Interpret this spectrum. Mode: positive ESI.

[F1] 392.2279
149.023 (100, C8H5O3+), 150.027 (41), 71.085 (13, C5H11+), 167.034 (12, C8H7O4+), 57.070 (12, C4H9+), 168.037 (5), 72.089 (3)
ID: The ion is C18H34NO8+. Another ion of the same compound would help confirm this. Estimated probability 0.90. Retention 324 s. CE 30.

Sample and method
Species: Caenorhabditis elegans
MS platform: Thermo Orbitrap ID-X Tribrid
Time: day 1 adult
Medium: NGM plates with OP50, 51 mM NaCl
Genotype: wild type
Method: positive mode lipidomics, C18
Material: whole worms (day 1 adults)
Sample metadata: sample source: C.Elegans tissue
Dataset: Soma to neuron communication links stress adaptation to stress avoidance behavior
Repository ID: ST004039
